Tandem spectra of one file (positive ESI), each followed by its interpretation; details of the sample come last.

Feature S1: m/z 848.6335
71.0865 / 24% C5H11+; 73.0657 / 11% C4H9O+; 83.0864 / 2%; 85.1020 / 18% C6H13+; 87.0448 / 15% C4H7O2+; 89.0605 / 100% C4H9O2+; 97.1021 / 2%; 117.0915 / 6% C6H13O2+; 131.0714 / 2%; 133.0861 / 30% C6H13O3+; 177.1124 / 6% C8H17O4+; 455.8379 / 2%; 594.1367 / 2%; 781.4999 / 3%
ID: Ion C42H90NO15+, likely [M+NH4]+ of C42H86O15; structure open. Retention 78.9 min.
Chance of each structure for C42H86O15 [M+NH4]+: CCCCCCCCCCCCCCOCCOCCOCCOCCOCCOCCOCCOCCOCCOCCOCCOCCOCCOCCO 0.30 | something else 0.70

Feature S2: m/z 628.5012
57.0710 / 25% C4H9+; 70.0661 / 3%; 71.0865 / 28% C5H11+; 73.0657 / 7% C4H9O+; 83.0864 / 4% C6H11+; 85.1020 / 20% C6H13+; 87.0450 / 7% C4H7O2+; 89.0605 / 100% C4H9O2+; 97.1020 / 3% C7H13+; 107.0709 / 3% C4H11O3+; 115.0869 / 9%; 116.0907 / 3%; 117.0914 / 5% C6H13O2+; 133.0862 / 44% C6H13O3+; 177.1124 / 9% C8H17O4+
ID: Level 3: related to the [M+NH4]+ ion of Polidocanol, CCCCCCCCCCCCOCCOCCOCCOCCOCCOCCOCCOCCOCCO, with +C2H4 (+28.0313 Da). That gives C32H66O10 ([M+NH4]+). Suggests C2H4 more (chain two carbons longer, or two methyls). The link is tentative. Retention 79.2 min.

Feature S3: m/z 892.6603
71.0864 / 32% C5H11+; 73.0656 / 8% C4H9O+; 85.1020 / 24% C6H13+; 87.0450 / 10% C4H7O2+; 89.0604 / 100% C4H9O2+; 117.0915 / 5% C6H13O2+; 133.0861 / 39% C6H13O3+; 177.1120 / 6%; 416.3751 / 5% C24H50NO4+; 719.7226 / 6%
ID: Ion C44H94NO16+, likely [M+NH4]+ of C44H90O16; structure open. Retention 78.9 min.
Chance of each structure for C44H90O16 [M+NH4]+: CCCCCCCCCCCCCCOCCOCCOCCOCCOCCOCCOCCOCCOCCOCCOCCOCCOCCOCCOCCO 0.48 | something else 0.52

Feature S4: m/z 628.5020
57.0710 / 25% C4H9+; 69.0709 / 3%; 71.0865 / 28% C5H11+; 73.0657 / 8% C4H9O+; 83.0863 / 4%; 85.1020 / 18% C6H13+; 87.0449 / 7% C4H7O2+; 89.0605 / 100% C4H9O2+; 97.1016 / 5% C7H13+; 99.1175 / 3%; 107.0709 / 3%; 111.1174 / 2%; 115.0872 / 3%; 117.0915 / 6% C6H13O2+; 127.1486 / 2%; 133.0861 / 49% C6H13O3+; 177.1122 / 10%
ID: Ion C32H70NO10+, likely [M+NH4]+ of C32H66O10; structure open. Retention 79.2 min.
Chance of each structure for C32H66O10 [M+NH4]+: CCCCCCCCCCCCCCOCCOCCOCCOCCOCCOCCOCCOCCOCCO 0.50 | something else 0.50

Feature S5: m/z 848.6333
69.0708 / 3%; 71.0865 / 23% C5H11+; 73.0658 / 13% C4H9O+; 83.0864 / 2%; 85.1021 / 18% C6H13+; 87.0449 / 10% C4H7O2+; 89.0605 / 100% C4H9O2+; 97.1019 / 4% C7H13+; 107.0707 / 2%; 117.0915 / 6% C6H13O2+; 133.0861 / 43% C6H13O3+; 177.1126 / 7% C8H17O4+
ID: Ion C42H90NO15+, likely [M+NH4]+ of C42H86O15; structure open. Class: Organooxygen compounds. Retention 78.9 min.
Chance of each structure for C42H86O15 [M+NH4]+: CCCCCCCCCCCCCCOCCOCCOCCOCCOCCOCCOCCOCCOCCOCCOCCOCCOCCOCCO 0.30 | something else 0.70

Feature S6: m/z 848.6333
69.0709 / 3%; 69.0787 / 3%; 71.0865 / 30% C5H11+; 73.0657 / 5% C4H9O+; 78.0802 / 2%; 85.1020 / 16% C6H13+; 87.0449 / 14% C4H7O2+; 89.0604 / 100% C4H9O2+; 97.1016 / 3%; 117.0918 / 3%; 133.0860 / 40% C6H13O3+; 177.1122 / 4% C8H17O4+; 406.9911 / 3%; 443.3335 / 3%; 489.2605 / 3%; 537.9111 / 3%
ID: Ion C42H90NO15+, likely [M+NH4]+ of C42H86O15; structure open. Retention 79.0 min.
Chance of each structure for C42H86O15 [M+NH4]+: CCCCCCCCCCCCCCOCCOCCOCCOCCOCCOCCOCCOCCOCCOCCOCCOCCOCCOCCO 0.30 | something else 0.70

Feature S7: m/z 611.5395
70.0661 / 32% C4H8N+; 115.0871 / 100% C5H11N2O+; 116.0711 / 8% C5H10NO2+; 237.2222 / 4% C16H29O+; 333.2904 / 8%; 351.3009 / 16%; 352.2844 / 7%; 357.3117 / 4%; 369.3116 / 12%
ID: Ion C36H71N2O5+, likely [M+H]+ of C36H70N2O5; structure open. Class: Carboxylic acids and derivatives. Retention 78.9 min.
Chance of each structure for C36H70N2O5 [M+H]+: CCCCCCCCCCCCCC(CC(=O)NC(CCCN)C(=O)O)OC(=O)CCCCCCCCCCCC(C)C (in silico) 0.08 | CC(C)CCCCCCCCCCCC(=O)OC(CCCCCCCCCCC(C)C)CC(=O)NC(CCCN)C(=O)O (in silico) 0.03 | something else 0.89

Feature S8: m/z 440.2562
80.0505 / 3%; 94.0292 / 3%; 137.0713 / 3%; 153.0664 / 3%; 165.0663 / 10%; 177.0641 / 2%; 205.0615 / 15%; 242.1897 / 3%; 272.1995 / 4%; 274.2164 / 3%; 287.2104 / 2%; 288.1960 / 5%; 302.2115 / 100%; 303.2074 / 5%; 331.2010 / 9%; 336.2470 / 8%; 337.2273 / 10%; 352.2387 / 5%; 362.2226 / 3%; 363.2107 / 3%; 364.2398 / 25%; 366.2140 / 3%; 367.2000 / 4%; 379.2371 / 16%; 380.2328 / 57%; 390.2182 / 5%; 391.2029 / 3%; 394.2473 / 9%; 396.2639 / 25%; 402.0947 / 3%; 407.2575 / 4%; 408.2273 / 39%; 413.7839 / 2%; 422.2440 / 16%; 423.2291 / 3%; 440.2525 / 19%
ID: Unknown. Retention 79.0 min.

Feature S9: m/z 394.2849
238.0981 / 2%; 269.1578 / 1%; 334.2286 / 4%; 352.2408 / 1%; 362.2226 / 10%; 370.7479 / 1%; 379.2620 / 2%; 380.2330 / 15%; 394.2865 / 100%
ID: No confident match or formula. Retention 79.1 min.

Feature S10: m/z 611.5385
70.0661 / 32% C4H8N+; 83.0863 / 2%; 115.0870 / 100% C5H11N2O+; 116.0711 / 9% C5H10NO2+; 133.0975 / 4%; 141.0658 / 4%; 159.0767 / 2%; 237.2221 / 3%; 333.2892 / 8%; 351.3004 / 16%; 352.2847 / 9%; 357.3132 / 4% C20H41N2O3+; 369.3107 / 8%; 391.2639 / 3%
ID: Ion C36H71N2O5+, likely [M+H]+ of C36H70N2O5; structure open. Retention 78.9 min.
Chance of each structure for C36H70N2O5 [M+H]+: CCCCCCCCCCCCCC(CC(=O)NC(CCCN)C(=O)O)OC(=O)CCCCCCCCCCCC(C)C (in silico) 0.08 | CC(C)CCCCCCCCCCCC(=O)OC(CCCCCCCCCCC(C)C)CC(=O)NC(CCCN)C(=O)O (in silico) 0.03 | something else 0.89

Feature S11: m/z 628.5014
57.0710 / 24% C4H9+; 69.0708 / 3% C5H9+; 71.0865 / 27% C5H11+; 73.0657 / 7% C4H9O+; 83.0865 / 4% C6H11+; 85.1020 / 19% C6H13+; 87.0449 / 5% C4H7O2+; 89.0605 / 100% C4H9O2+; 97.1020 / 4% C7H13+; 99.1175 / 3% C7H15+; 107.0707 / 4% C4H11O3+; 111.1177 / 3% C8H15+; 115.0869 / 5%; 117.0916 / 5% C6H13O2+; 133.0862 / 49% C6H13O3+; 177.1124 / 12% C8H17O4+; 409.1675 / 4%
ID: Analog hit: Polidocanol | CCCCCCCCCCCCOCCOCCOCCOCCOCCOCCOCCOCCOCCO | [M+NH4]+ | delta +28.0313 | +C2H4. So [M+NH4]+ of C32H66O10. Reads as C2H4 more (chain two carbons longer, or two methyls). The scaffold is a hypothesis. Retention 79.3 min.

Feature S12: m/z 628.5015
57.0710 / 25% C4H9+; 69.0709 / 3% C5H9+; 71.0865 / 25% C5H11+; 73.0658 / 8% C4H9O+; 83.0863 / 4% C6H11+; 85.1020 / 19% C6H13+; 87.0449 / 6% C4H7O2+; 89.0605 / 100% C4H9O2+; 97.1019 / 4% C7H13+; 99.1174 / 3% C7H15+; 107.0709 / 4% C4H11O3+; 111.1174 / 2% C8H15+; 117.0916 / 6% C6H13O2+; 133.0862 / 46% C6H13O3+; 177.1123 / 11% C8H17O4+
ID: Level 3: related to the [M+NH4]+ ion of Polidocanol, CCCCCCCCCCCCOCCOCCOCCOCCOCCOCCOCCOCCOCCO, with +C2H4 (+28.0313 Da). Formula C32H66O10, [M+NH4]+. Most simply C2H4 more (chain two carbons longer, or two methyls), position undetermined. The link is tentative. Retention 79.2 min.

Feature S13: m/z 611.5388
70.0661 / 28% C4H8N+; 83.0863 / 2%; 115.0870 / 100% C5H11N2O+; 116.0710 / 7% C5H10NO2+; 133.0973 / 4% C5H13N2O2+; 141.0661 / 3%; 159.0763 / 3%; 237.2216 / 4%; 333.2898 / 8%; 351.3006 / 23%; 352.2852 / 9%; 357.3109 / 5%; 369.3112 / 12%; 387.3209 / 3%; 391.2609 / 4%
ID: Ion C36H71N2O5+, likely [M+H]+ of C36H70N2O5; structure open. Retention 78.9 min.
Chance of each structure for C36H70N2O5 [M+H]+: CCCCCCCCCCCCCC(CC(=O)NC(CCCN)C(=O)O)OC(=O)CCCCCCCCCCCC(C)C (in silico) 0.08 | CCCCCCCCCCCCCCC(=O)OC(CCCCCCCCCCCCC)CC(=O)NC(CCCN)C(=O)O (in silico) 0.03 | CC(C)CCCCCCCCCCCC(=O)OC(CCCCCCCCCCC(C)C)CC(=O)NC(CCCN)C(=O)O (in silico) 0.03 | something else 0.86

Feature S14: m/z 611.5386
70.0661 / 28% C4H8N+; 97.1018 / 2%; 115.0871 / 100% C5H11N2O+; 116.0710 / 8% C5H10NO2+; 133.0974 / 3%; 141.0658 / 3%; 159.0770 / 3%; 237.2212 / 4%; 333.2903 / 8%; 351.3006 / 22%; 352.2848 / 9%; 357.3102 / 4%; 369.3107 / 12%; 387.3208 / 3%; 391.2633 / 2%; 391.7637 / 2%
ID: Ion C36H71N2O5+, likely [M+H]+ of C36H70N2O5; structure open. Class: Carboxylic acids and derivatives. Retention 78.9 min.
Chance of each structure for C36H70N2O5 [M+H]+: CCCCCCCCCCCCCC(CC(=O)NC(CCCN)C(=O)O)OC(=O)CCCCCCCCCCCC(C)C (in silico) 0.08 | CC(C)CCCCCCCCCCCC(=O)OC(CCCCCCCCCCC(C)C)CC(=O)NC(CCCN)C(=O)O (in silico) 0.03 | something else 0.89

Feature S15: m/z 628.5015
57.0710 / 25% C4H9+; 69.0709 / 3%; 71.0865 / 26% C5H11+; 73.0657 / 7% C4H9O+; 83.0865 / 3%; 85.1020 / 19% C6H13+; 87.0450 / 6% C4H7O2+; 89.0605 / 100% C4H9O2+; 97.1019 / 4% C7H13+; 99.1177 / 2%; 107.0709 / 3%; 111.1172 / 3%; 115.0874 / 2%; 117.0916 / 6% C6H13O2+; 133.0861 / 44% C6H13O3+; 177.1123 / 10% C8H17O4+
ID: Ion C32H70NO10+, likely [M+NH4]+ of C32H66O10; structure open. Class: Organooxygen compounds. Retention 79.2 min.
Chance of each structure for C32H66O10 [M+NH4]+: CCCCCCCCCCCCCCOCCOCCOCCOCCOCCOCCOCCOCCOCCO 0.50 | something else 0.50

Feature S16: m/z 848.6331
71.0865 / 28% C5H11+; 73.0657 / 10% C4H9O+; 85.1020 / 19% C6H13+; 87.0450 / 15% C4H7O2+; 89.0605 / 100% C4H9O2+; 97.1020 / 4% C7H13+; 107.0709 / 2%; 117.0914 / 6% C6H13O2+; 131.0710 / 2%; 133.0862 / 41% C6H13O3+; 177.1125 / 10% C8H17O4+
ID: Ion C42H90NO15+, likely [M+NH4]+ of C42H86O15; structure open. Class: Organooxygen compounds. Retention 78.9 min.
Chance of each structure for C42H86O15 [M+NH4]+: CCCCCCCCCCCCCCOCCOCCOCCOCCOCCOCCOCCOCCOCCOCCOCCOCCOCCOCCO 0.30 | something else 0.70

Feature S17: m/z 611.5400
70.0661 / 30% C4H8N+; 115.0870 / 100% C5H11N2O+; 116.0710 / 6% C5H10NO2+; 133.0979 / 3%; 141.0663 / 3%; 159.0773 / 3%; 237.2222 / 4% C16H29O+; 305.2958 / 2%; 333.2907 / 8%; 351.3004 / 21%; 352.2840 / 11%; 357.3122 / 4%; 369.3115 / 11%; 387.3227 / 3%; 391.7653 / 2%; 525.3604 / 5%; 596.4453 / 3%
ID: Ion C36H71N2O5+, likely [M+H]+ of C36H70N2O5; structure open. Retention 79.0 min.
Chance of each structure for C36H70N2O5 [M+H]+: CCCCCCCCCCCCCC(CC(=O)NC(CCCN)C(=O)O)OC(=O)CCCCCCCCCCCC(C)C (in silico) 0.08 | CC(C)CCCCCCCCCCCC(=O)OC(CCCCCCCCCCC(C)C)CC(=O)NC(CCCN)C(=O)O (in silico) 0.03 | something else 0.89

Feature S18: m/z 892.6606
69.0709 / 3%; 71.0865 / 27% C5H11+; 73.0658 / 10% C4H9O+; 83.0865 / 3%; 85.1018 / 18% C6H13+; 87.0447 / 16% C4H7O2+; 89.0605 / 100% C4H9O2+; 117.0915 / 7% C6H13O2+; 133.0862 / 40% C6H13O3+; 177.1124 / 9% C8H17O4+; 629.3271 / 2%
ID: Ion C44H94NO16+, likely [M+NH4]+ of C44H90O16; structure open. Retention 78.9 min.
Chance of each structure for C44H90O16 [M+NH4]+: CCCCCCCCCCCCCCOCCOCCOCCOCCOCCOCCOCCOCCOCCOCCOCCOCCOCCOCCOCCO 0.48 | something else 0.52

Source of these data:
Organism: Streptomyces coelicolor
MS platform: Diones UltiMate 3000
Preparation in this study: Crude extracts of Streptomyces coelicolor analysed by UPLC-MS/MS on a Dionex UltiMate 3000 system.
Study: Streptomyces data August 2019
